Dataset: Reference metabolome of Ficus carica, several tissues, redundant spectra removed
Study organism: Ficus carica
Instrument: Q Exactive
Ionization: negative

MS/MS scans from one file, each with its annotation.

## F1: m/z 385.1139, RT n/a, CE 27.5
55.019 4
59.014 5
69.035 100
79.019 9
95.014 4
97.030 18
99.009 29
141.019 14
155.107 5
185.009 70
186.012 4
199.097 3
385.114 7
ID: Likely formula C17H22O10 ([M-H]-, ion C17H21O10-). Estimated probability 0.98.
Assigned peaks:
  m/z 55.019 C3H3O-
  m/z 59.014 C2H3O2-
  m/z 69.035 C4H5O-
  m/z 79.019 C5H3O-
  m/z 97.030 C5H5O2-
  m/z 99.009 C4H3O3-
  m/z 141.019 C6H5O4-
  m/z 155.107 C9H15O2-
  m/z 185.009 C7H5O6-
  m/z 385.114 precursor

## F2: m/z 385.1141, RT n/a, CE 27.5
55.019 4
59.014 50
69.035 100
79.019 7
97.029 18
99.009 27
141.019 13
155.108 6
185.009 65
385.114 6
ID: Likely formula C17H22O10 ([M-H]-, ion C17H21O10-). Estimated probability 0.98.
Assigned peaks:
  m/z 55.019 C3H3O-
  m/z 59.014 C2H3O2-
  m/z 69.035 C4H5O-
  m/z 79.019 C5H3O-
  m/z 97.029 C5H5O2-
  m/z 99.009 C4H3O3-
  m/z 141.019 C6H5O4-
  m/z 155.108 C9H15O2-
  m/z 185.009 C7H5O6-
  m/z 385.114 precursor

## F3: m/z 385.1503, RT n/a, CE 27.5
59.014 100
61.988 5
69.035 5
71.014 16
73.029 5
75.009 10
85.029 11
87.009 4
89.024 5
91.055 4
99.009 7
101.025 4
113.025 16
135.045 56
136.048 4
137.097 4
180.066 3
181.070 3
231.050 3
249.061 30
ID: The ion is C18H25O9-. Estimated probability 0.98.
Assigned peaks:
  m/z 59.014 C2H3O2-
  m/z 69.035 C4H5O-
  m/z 71.014 C3H3O2-
  m/z 73.029 C3H5O2-
  m/z 75.009 C2H3O3-
  m/z 85.029 C4H5O2-
  m/z 87.009 C3H3O3-
  m/z 89.024 C3H5O3-
  m/z 99.009 C4H3O3-
  m/z 101.025 C4H5O3-
  m/z 113.025 C5H5O3-
  m/z 135.045 C8H7O2-
  m/z 249.061 C9H13O8-

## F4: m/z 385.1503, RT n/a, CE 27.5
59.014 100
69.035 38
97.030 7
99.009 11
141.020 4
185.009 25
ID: The ion is C18H25O9-. Estimated probability 0.98.
Assigned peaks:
  m/z 59.014 C2H3O2-
  m/z 69.035 C4H5O-
  m/z 97.030 C5H5O2-
  m/z 99.009 C4H3O3-
  m/z 141.020 C6H5O4-
  m/z 185.009 C7H5O6-

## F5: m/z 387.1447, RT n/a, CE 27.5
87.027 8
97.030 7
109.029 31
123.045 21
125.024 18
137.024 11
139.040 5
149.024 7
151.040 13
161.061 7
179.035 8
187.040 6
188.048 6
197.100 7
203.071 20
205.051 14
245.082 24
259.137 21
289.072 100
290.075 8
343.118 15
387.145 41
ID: Likely formula C21H24O7 ([M-H]-, ion C21H23O7-). Class: Flavonoids. Estimated probability 0.99.
Assigned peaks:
  m/z 97.030 C5H5O2-
  m/z 109.029 C6H5O2-
  m/z 123.045 C7H7O2-
  m/z 125.024 C6H5O3-
  m/z 137.024 C7H5O3-
  m/z 139.040 C7H7O3-
  m/z 149.024 C8H5O3-
  m/z 151.040 C8H7O3-
  m/z 161.061 C10H9O2-
  m/z 179.035 C9H7O4-
  m/z 187.040 C11H7O3-
  m/z 203.071 C12H11O3-
  m/z 205.051 C11H9O4-
  m/z 245.082 C14H13O4-
  m/z 289.072 C15H13O6-
  m/z 387.145 precursor

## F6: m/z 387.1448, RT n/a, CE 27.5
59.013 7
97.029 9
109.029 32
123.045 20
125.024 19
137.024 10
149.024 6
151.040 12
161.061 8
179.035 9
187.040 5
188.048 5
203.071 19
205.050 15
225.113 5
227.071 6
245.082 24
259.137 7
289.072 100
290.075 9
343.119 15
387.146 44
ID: Likely formula C21H24O7 ([M-H]-, ion C21H23O7-). Class: Flavonoids. Estimated probability 0.99.
Assigned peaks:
  m/z 59.013 C2H3O2-
  m/z 97.029 C5H5O2-
  m/z 109.029 C6H5O2-
  m/z 123.045 C7H7O2-
  m/z 125.024 C6H5O3-
  m/z 137.024 C7H5O3-
  m/z 149.024 C8H5O3-
  m/z 151.040 C8H7O3-
  m/z 161.061 C10H9O2-
  m/z 179.035 C9H7O4-
  m/z 187.040 C11H7O3-
  m/z 203.071 C12H11O3-
  m/z 205.050 C11H9O4-
  m/z 225.113 C12H17O4-
  m/z 227.071 C14H11O3-
  m/z 245.082 C14H13O4-
  m/z 289.072 C15H13O6-
  m/z 343.119 C19H19O6-
  m/z 387.146 precursor

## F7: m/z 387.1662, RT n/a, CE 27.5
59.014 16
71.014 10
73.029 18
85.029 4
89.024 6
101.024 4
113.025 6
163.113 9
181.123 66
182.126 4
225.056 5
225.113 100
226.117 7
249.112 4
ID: Tentative composition C18H27O9-. Estimated probability 0.77.
Assigned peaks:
  m/z 59.014 C2H3O2-
  m/z 71.014 C3H3O2-
  m/z 73.029 C3H5O2-
  m/z 89.024 C3H5O3-
  m/z 101.024 C4H5O3-
  m/z 113.025 C5H5O3-
  m/z 163.113 C11H15O-
  m/z 181.123 C11H17O2-
  m/z 225.113 C12H17O4-

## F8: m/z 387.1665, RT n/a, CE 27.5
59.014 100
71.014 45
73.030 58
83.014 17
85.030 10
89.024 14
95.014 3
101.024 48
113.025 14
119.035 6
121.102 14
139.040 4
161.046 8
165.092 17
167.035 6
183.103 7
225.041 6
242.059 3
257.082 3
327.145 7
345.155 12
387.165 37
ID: Likely formula C18H28O9 ([M-H]-, ion C18H27O9-). Class: Prenol lipids. Estimated probability 0.99.
Assigned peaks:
  m/z 59.014 C2H3O2-
  m/z 71.014 C3H3O2-
  m/z 73.030 C3H5O2-
  m/z 83.014 C4H3O2-
  m/z 85.030 C4H5O2-
  m/z 89.024 C3H5O3-
  m/z 101.024 C4H5O3-
  m/z 113.025 C5H5O3-
  m/z 119.035 C4H7O4-
  m/z 121.102 C9H13-
  m/z 161.046 C6H9O5-
  m/z 165.092 C10H13O2-
  m/z 167.035 C8H7O4-
  m/z 183.103 C10H15O3-
  m/z 225.041 C10H9O6-
  m/z 327.145 C16H23O7-
  m/z 387.165 precursor
Possible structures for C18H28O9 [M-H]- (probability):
  CC(=O)OCC1OC(OCC=C(C)CCC=C(C)C(=O)O)C(O)C(O)C1O (in silico) (0.19)
  CC(=O)OCC1OC(OCC(C)=CCCC(C)=CC(=O)O)C(O)C(O)C1O (in silico) (0.04)
  other (0.77)

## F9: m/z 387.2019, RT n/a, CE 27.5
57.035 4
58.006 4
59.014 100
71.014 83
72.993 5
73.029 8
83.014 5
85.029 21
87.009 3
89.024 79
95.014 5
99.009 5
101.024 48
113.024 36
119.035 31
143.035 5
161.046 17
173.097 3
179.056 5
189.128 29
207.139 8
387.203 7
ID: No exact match. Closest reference: 2-(6-hydroxy-2,6-dimethylocta-2,7-dienoxy)-6-(hydroxymethyl)oxane-3,4,5-triol, C=CC(C)(O)CCC=C(C)COC1OC(CO)C(O)C(O)C1O ([M-H]- 331.1762), shifted by +56.0262 (+C3H4O). Formula C19H32O8, [M-H]-.
Assigned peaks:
  m/z 57.035 C3H5O-
  m/z 59.014 C2H3O2-
  m/z 71.014 C3H3O2-
  m/z 72.993 C2HO3-
  m/z 73.029 C3H5O2-
  m/z 83.014 C4H3O2-
  m/z 85.029 C4H5O2-
  m/z 87.009 C3H3O3-
  m/z 89.024 C3H5O3-
  m/z 95.014 C5H3O2-
  m/z 99.009 C4H3O3-
  m/z 101.024 C4H5O3-
  m/z 113.024 C5H5O3-
  m/z 119.035 C4H7O4-
  m/z 143.035 C6H7O4-
  m/z 161.046 C6H9O5-
  m/z 207.139 C13H19O2-
  m/z 387.203 precursor

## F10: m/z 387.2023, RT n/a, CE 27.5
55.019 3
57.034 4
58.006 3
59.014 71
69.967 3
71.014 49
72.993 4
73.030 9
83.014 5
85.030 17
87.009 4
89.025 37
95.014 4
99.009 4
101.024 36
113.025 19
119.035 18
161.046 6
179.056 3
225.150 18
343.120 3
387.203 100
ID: Likely formula C19H32O8 ([M-H]-, ion C19H31O8-). Estimated probability 0.98.
Assigned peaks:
  m/z 55.019 C3H3O-
  m/z 57.034 C3H5O-
  m/z 59.014 C2H3O2-
  m/z 71.014 C3H3O2-
  m/z 72.993 C2HO3-
  m/z 73.030 C3H5O2-
  m/z 83.014 C4H3O2-
  m/z 85.030 C4H5O2-
  m/z 87.009 C3H3O3-
  m/z 89.025 C3H5O3-
  m/z 95.014 C5H3O2-
  m/z 99.009 C4H3O3-
  m/z 101.024 C4H5O3-
  m/z 113.025 C5H5O3-
  m/z 119.035 C4H7O4-
  m/z 161.046 C6H9O5-
  m/z 225.150 C13H21O3-
  m/z 387.203 precursor

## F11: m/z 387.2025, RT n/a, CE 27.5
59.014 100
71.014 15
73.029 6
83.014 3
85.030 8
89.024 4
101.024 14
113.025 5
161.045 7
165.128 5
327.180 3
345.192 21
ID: The ion is C19H31O8-. Estimated probability 1.00.
Assigned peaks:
  m/z 59.014 C2H3O2-
  m/z 71.014 C3H3O2-
  m/z 73.029 C3H5O2-
  m/z 85.030 C4H5O2-
  m/z 101.024 C4H5O3-
  m/z 113.025 C5H5O3-
  m/z 161.045 C6H9O5-
  m/z 165.128 C11H17O-
  m/z 345.192 C17H29O7-

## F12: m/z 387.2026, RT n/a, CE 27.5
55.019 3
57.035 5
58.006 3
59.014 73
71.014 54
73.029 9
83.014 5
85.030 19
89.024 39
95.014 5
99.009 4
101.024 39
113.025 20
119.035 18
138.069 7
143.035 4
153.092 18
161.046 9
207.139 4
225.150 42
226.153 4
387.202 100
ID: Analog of 2-(6-hydroxy-2,6-dimethylocta-2,7-dienoxy)-6-(hydroxymethyl)oxane-3,4,5-triol (C=CC(C)(O)CCC=C(C)COC1OC(CO)C(O)C(O)C1O); mass difference +56.0262, +C3H4O. That gives C19H32O8 ([M-H]-). The formula is firmer than the structure.
Assigned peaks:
  m/z 55.019 C3H3O-
  m/z 57.035 C3H5O-
  m/z 59.014 C2H3O2-
  m/z 71.014 C3H3O2-
  m/z 73.029 C3H5O2-
  m/z 83.014 C4H3O2-
  m/z 85.030 C4H5O2-
  m/z 89.024 C3H5O3-
  m/z 95.014 C5H3O2-
  m/z 99.009 C4H3O3-
  m/z 101.024 C4H5O3-
  m/z 113.025 C5H5O3-
  m/z 119.035 C4H7O4-
  m/z 143.035 C6H7O4-
  m/z 161.046 C6H9O5-
  m/z 207.139 C13H19O2-
  m/z 225.150 C13H21O3-
  m/z 387.202 precursor

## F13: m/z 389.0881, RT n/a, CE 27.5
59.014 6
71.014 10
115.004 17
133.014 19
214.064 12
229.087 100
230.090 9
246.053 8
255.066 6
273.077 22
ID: Likely formula C19H18O9 ([M-H]-, ion C19H17O9-). Estimated probability 0.97.
Assigned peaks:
  m/z 59.014 C2H3O2-
  m/z 71.014 C3H3O2-
  m/z 115.004 C4H3O4-
  m/z 133.014 C4H5O5-
  m/z 214.064 C13H10O3-•
  m/z 229.087 C14H13O3-
  m/z 255.066 C15H11O4-
  m/z 273.077 C15H13O5-

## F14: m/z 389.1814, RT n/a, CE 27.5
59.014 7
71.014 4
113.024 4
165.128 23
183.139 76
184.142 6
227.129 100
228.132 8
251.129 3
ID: Likely formula C18H30O9 ([M-H]-, ion C18H29O9-). Estimated probability 0.99.
Assigned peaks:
  m/z 59.014 C2H3O2-
  m/z 113.024 C5H5O3-
  m/z 165.128 C11H17O-
  m/z 183.139 C11H19O2-
  m/z 227.129 C12H19O4-

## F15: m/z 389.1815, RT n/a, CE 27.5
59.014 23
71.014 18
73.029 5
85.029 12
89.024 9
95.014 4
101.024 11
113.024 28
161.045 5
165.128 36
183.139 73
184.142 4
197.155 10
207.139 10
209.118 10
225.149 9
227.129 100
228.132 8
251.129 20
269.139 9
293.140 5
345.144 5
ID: Likely formula C18H30O9 ([M-H]-, ion C18H29O9-). Estimated probability 0.97.
Assigned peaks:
  m/z 59.014 C2H3O2-
  m/z 71.014 C3H3O2-
  m/z 73.029 C3H5O2-
  m/z 85.029 C4H5O2-
  m/z 89.024 C3H5O3-
  m/z 95.014 C5H3O2-
  m/z 101.024 C4H5O3-
  m/z 113.024 C5H5O3-
  m/z 161.045 C6H9O5-
  m/z 165.128 C11H17O-
  m/z 183.139 C11H19O2-
  m/z 197.155 C12H21O2-
  m/z 207.139 C13H19O2-
  m/z 209.118 C12H17O3-
  m/z 225.149 C13H21O3-
  m/z 227.129 C12H19O4-
  m/z 251.129 C14H19O4-
  m/z 269.139 C14H21O5-
  m/z 293.140 C16H21O5-

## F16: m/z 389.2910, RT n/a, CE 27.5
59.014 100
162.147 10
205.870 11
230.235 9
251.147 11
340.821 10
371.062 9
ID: The ion is C21H41O6-. Estimated probability 0.96.
Assigned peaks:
  m/z 59.014 C2H3O2-

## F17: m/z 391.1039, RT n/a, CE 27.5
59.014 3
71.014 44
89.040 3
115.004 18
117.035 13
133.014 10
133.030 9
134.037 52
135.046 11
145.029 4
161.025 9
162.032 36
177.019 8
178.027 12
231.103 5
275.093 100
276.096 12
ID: Likely formula C19H20O9 ([M-H]-, ion C19H19O9-). Class: Cinnamic acids and derivatives. Estimated probability 0.97.
Assigned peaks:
  m/z 71.014 C3H3O2-
  m/z 115.004 C4H3O4-
  m/z 117.035 C8H5O-
  m/z 133.014 C4H5O5-
  m/z 133.030 C8H5O2-
  m/z 134.037 C8H6O2-•
  m/z 135.046 C8H7O2-
  m/z 161.025 C9H5O3-
  m/z 162.032 C9H6O3-•
  m/z 177.019 C9H5O4-
  m/z 178.027 C9H6O4-•
  m/z 231.103 C14H15O3-
  m/z 275.093 C15H15O5-

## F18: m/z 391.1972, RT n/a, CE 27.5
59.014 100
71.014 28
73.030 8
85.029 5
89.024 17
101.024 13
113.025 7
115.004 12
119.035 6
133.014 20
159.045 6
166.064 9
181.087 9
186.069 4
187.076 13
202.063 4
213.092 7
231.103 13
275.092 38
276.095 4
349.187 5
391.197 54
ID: Likely formula C18H32O9 ([M-H]-, ion C18H31O9-). Estimated probability 0.98.
Assigned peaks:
  m/z 59.014 C2H3O2-
  m/z 71.014 C3H3O2-
  m/z 73.030 C3H5O2-
  m/z 85.029 C4H5O2-
  m/z 89.024 C3H5O3-
  m/z 101.024 C4H5O3-
  m/z 113.025 C5H5O3-
  m/z 115.004 C4H3O4-
  m/z 119.035 C4H7O4-
  m/z 133.014 C4H5O5-
  m/z 159.045 C10H7O2-
  m/z 181.087 C10H13O3-
  m/z 187.076 C12H11O2-
  m/z 213.092 C14H13O2-
  m/z 275.092 C15H15O5-
  m/z 349.187 C16H29O8-
  m/z 391.197 precursor

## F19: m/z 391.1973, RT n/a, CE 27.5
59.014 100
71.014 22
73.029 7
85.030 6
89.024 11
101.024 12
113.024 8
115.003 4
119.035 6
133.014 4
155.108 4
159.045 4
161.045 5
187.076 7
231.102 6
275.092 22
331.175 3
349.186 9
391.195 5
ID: Likely formula C18H32O9 ([M-H]-, ion C18H31O9-). Estimated probability 0.99.
Assigned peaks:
  m/z 59.014 C2H3O2-
  m/z 71.014 C3H3O2-
  m/z 73.029 C3H5O2-
  m/z 85.030 C4H5O2-
  m/z 89.024 C3H5O3-
  m/z 101.024 C4H5O3-
  m/z 113.024 C5H5O3-
  m/z 115.003 C4H3O4-
  m/z 119.035 C4H7O4-
  m/z 133.014 C4H5O5-
  m/z 155.108 C9H15O2-
  m/z 161.045 C6H9O5-
  m/z 187.076 C12H11O2-
  m/z 275.092 C15H15O5-
  m/z 391.195 precursor

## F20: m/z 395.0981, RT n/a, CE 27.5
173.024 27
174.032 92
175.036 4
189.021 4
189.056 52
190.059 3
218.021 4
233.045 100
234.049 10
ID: Likely formula C18H20O10 ([M-H]-, ion C18H19O10-). Estimated probability 0.99.
Assigned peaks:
  m/z 174.032 C10H6O3-•
  m/z 189.056 C11H9O3-
  m/z 233.045 C12H9O5-
Possible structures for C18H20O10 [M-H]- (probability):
  COc1c(OC2OC(CO)C(O)C(O)C2O)c(C=CC(=O)O)cc2ccoc12 (in silico) (0.19)
  COc1c(C=CC(=O)O)c(OC2OC(CO)C(O)C(O)C2O)cc2occc12 (0.04)
  other (0.77)

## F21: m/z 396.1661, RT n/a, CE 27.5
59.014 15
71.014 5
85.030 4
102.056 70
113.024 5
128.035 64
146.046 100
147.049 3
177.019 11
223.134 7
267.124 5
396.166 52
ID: Likely formula C19H27NO8 ([M-H]-, ion C19H26NO8-). Class: Carboxylic acids and derivatives. Estimated probability 0.96.
Assigned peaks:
  m/z 59.014 C2H3O2-
  m/z 71.014 C3H3O2-
  m/z 102.056 C4H8NO2-
  m/z 113.024 C5H5O3-
  m/z 128.035 C5H6NO3-
  m/z 146.046 C5H8NO4-
  m/z 177.019 C9H5O4-
  m/z 223.134 C13H19O3-
  m/z 267.124 C14H19O5-
  m/z 396.166 precursor

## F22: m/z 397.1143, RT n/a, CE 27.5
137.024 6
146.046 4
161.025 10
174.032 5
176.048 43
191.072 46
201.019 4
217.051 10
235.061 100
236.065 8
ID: Likely formula C18H22O10 ([M-H]-, ion C18H21O10-). Class: Organooxygen compounds. Estimated probability 0.99.
Assigned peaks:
  m/z 137.024 C7H5O3-
  m/z 161.025 C9H5O3-
  m/z 176.048 C10H8O3-•
  m/z 191.072 C11H11O3-
  m/z 217.051 C12H9O4-
  m/z 235.061 C12H11O5-

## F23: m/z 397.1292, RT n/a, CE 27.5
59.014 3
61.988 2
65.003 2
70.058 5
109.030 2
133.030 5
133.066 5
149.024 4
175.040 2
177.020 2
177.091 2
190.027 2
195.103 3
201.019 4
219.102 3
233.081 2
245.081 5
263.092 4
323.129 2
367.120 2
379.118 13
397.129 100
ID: The ion is C22H21O7-. Estimated probability 1.00.
Assigned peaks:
  m/z 59.014 C2H3O2-
  m/z 65.003 C4HO-
  m/z 109.030 C6H5O2-
  m/z 133.030 C8H5O2-
  m/z 133.066 C9H9O-
  m/z 149.024 C8H5O3-
  m/z 175.040 C10H7O3-
  m/z 177.020 C9H5O4-
  m/z 190.027 C10H6O4-•
  m/z 195.103 C11H15O3-
  m/z 233.081 C13H13O4-
  m/z 263.092 C14H15O5-
  m/z 323.129 C20H19O4-
  m/z 367.120 C21H19O6-
  m/z 379.118 C22H19O6-
  m/z 397.129 precursor

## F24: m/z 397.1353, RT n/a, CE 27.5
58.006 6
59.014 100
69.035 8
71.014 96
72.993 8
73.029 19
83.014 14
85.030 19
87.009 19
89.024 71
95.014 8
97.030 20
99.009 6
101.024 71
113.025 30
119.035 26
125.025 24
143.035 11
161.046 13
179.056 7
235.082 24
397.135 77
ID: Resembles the [M-H]- spectrum of Palatinose (O=C(CO)C(O)C(O)C(O)COC1OC(CO)C(O)C(O)C1O, m/z 341.1089); the precursor differs by +C3H4O. Ion C15H25O12-, neutral C15H26O12. The scaffold is a hypothesis.
Assigned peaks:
  m/z 59.014 C2H3O2-
  m/z 71.014 C3H3O2-
  m/z 72.993 C2HO3-
  m/z 73.029 C3H5O2-
  m/z 83.014 C4H3O2-
  m/z 85.030 C4H5O2-
  m/z 87.009 C3H3O3-
  m/z 89.024 C3H5O3-
  m/z 95.014 C5H3O2-
  m/z 97.030 C5H5O2-
  m/z 99.009 C4H3O3-
  m/z 101.024 C4H5O3-
  m/z 113.025 C5H5O3-
  m/z 119.035 C4H7O4-
  m/z 125.025 C6H5O3-
  m/z 143.035 C6H7O4-
  m/z 161.046 C6H9O5-
  m/z 179.056 C6H11O6-
  m/z 235.082 C9H15O7-
  m/z 397.135 precursor

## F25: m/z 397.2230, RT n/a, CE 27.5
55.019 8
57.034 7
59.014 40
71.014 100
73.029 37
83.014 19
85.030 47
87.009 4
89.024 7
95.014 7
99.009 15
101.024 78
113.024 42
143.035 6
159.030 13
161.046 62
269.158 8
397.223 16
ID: Likely formula C21H34O7 ([M-H]-, ion C21H33O7-). Estimated probability 0.96.
Assigned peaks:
  m/z 55.019 C3H3O-
  m/z 57.034 C3H5O-
  m/z 59.014 C2H3O2-
  m/z 71.014 C3H3O2-
  m/z 73.029 C3H5O2-
  m/z 83.014 C4H3O2-
  m/z 85.030 C4H5O2-
  m/z 87.009 C3H3O3-
  m/z 89.024 C3H5O3-
  m/z 95.014 C5H3O2-
  m/z 99.009 C4H3O3-
  m/z 101.024 C4H5O3-
  m/z 113.024 C5H5O3-
  m/z 143.035 C6H7O4-
  m/z 159.030 C6H7O5-
  m/z 161.046 C6H9O5-
  m/z 397.223 precursor
